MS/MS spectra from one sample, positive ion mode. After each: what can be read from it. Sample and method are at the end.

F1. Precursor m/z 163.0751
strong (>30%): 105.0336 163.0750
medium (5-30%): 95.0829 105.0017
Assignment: Composition C10H11O2+; not identified further. Possibly formed in the source. Confidence 0.94. Retention 386 s.

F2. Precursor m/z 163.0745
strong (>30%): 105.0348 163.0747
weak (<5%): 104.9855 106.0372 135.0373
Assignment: Composition C10H11O2+; not identified further. Possibly formed in the source. Confidence 0.92. Retention 241 s.

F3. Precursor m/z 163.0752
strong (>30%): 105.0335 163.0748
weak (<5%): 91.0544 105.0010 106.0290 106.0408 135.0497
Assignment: Fragments: 105.0335 C7H5O+, 91.0544 C7H7+. Composition C10H11O2+; not identified further. Possibly formed in the source. Confidence 1.00. Retention 245 s.

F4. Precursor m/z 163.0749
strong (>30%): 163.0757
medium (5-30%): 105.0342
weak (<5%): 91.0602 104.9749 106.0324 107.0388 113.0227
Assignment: Composition C10H11O2+; not identified further. Confidence 1.00. Retention 351 s.
Possible structures (probability): Allyl benzoate, C=CCOC(=O)c1ccccc1 as [M+H]+ (38%); Benzoylacetone, CC(=O)CC(=O)c1ccccc1 as [M+H]+ (11%); 3-hydroxypropyl benzoate, O=C(OCCCO)c1ccccc1 as [M+H-H2O]+ (6%); none of these (45%)

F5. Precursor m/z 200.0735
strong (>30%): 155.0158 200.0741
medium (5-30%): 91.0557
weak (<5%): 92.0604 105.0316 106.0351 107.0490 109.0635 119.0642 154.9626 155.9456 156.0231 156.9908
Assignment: Assigned ions: 155.0158 C7H7O2S+, 109.0635 C7H9O+, 91.0557 C7H7+. Composition C9H14NO2S+; not identified further. Likely class: Benzene and substituted derivatives. Confidence 1.00. Retention 231 s.

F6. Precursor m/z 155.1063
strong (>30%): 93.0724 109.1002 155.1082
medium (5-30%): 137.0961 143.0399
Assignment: Peaks explained: 137.0961 C9H13O+, 109.1002 C8H13+. Ion C9H15O2+, likely [M+H]+ of C9H14O2; structure open. Confidence 0.90. Retention 265 s.

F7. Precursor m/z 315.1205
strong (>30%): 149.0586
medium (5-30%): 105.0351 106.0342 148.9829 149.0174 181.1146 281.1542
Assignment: Diethylene glycol dibenzoate, O=C(OCCOCCOC(=O)c1ccccc1)c1ccccc1 or a close isomer (C18H18O5, [M+H]+). Confidence 0.90. Retention 149 s.
Possible structures for C18H18O5 [M+H]+ (probability): Diethylene glycol dibenzoate, O=C(OCCOCCOC(=O)c1ccccc1)c1ccccc1 (40%); none of these (60%)

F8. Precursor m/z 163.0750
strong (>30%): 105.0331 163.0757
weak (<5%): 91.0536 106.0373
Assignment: Composition C10H11O2+; not identified further. Confidence 1.00. Retention 360 s.
Possible structures (probability): Allyl benzoate, C=CCOC(=O)c1ccccc1 as [M+H]+ (38%); Benzoylacetone, CC(=O)CC(=O)c1ccccc1 as [M+H]+ (11%); 3-hydroxypropyl benzoate, O=C(OCCCO)c1ccccc1 as [M+H-H2O]+ (6%); none of these (45%)

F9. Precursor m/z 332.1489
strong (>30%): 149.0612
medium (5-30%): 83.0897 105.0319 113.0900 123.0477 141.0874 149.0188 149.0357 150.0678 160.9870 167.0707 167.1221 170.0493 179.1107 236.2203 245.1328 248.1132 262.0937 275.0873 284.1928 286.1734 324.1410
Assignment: Composition C18H22NO5+; not identified further. Confidence 0.91. Retention 274 s.

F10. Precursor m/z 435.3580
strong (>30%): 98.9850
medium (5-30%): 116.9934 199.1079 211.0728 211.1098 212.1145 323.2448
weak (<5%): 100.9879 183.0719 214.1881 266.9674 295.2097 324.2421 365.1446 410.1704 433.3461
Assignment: Ion C24H52O4P+, likely [M+H]+ of C24H51O4P; structure open. Likely class: Organic phosphoric acids and derivatives. Confidence 0.91. Retention 548 s.
Possible structures for C24H51O4P [M+H]+ (probability): Tris(2-ethylhexyl)phosphate, CCCCC(CC)COP(=O)(OCC(CC)CCCC)OCC(CC)CCCC (30%); trioctyl phosphate, CCCCCCCCOP(=O)(OCCCCCCCC)OCCCCCCCC (13%); tris(5-methylheptyl) phosphate, CCC(C)CCCCOP(=O)(OCCCCC(C)CC)OCCCCC(C)CC (4%); tris(6-methylheptyl) phosphate, CC(C)CCCCCOP(=O)(OCCCCCC(C)C)OCCCCCC(C)C (3%); none of these (50%)

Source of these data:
Source: Homo sapiens
MS platform: maXis
Run details: material: skin swab; clinical group: deceased; treatment: decomposition of donor body outdoors; extract: 80% methanol; method: reverse phase C18, positive ESI, maXis II
Dataset: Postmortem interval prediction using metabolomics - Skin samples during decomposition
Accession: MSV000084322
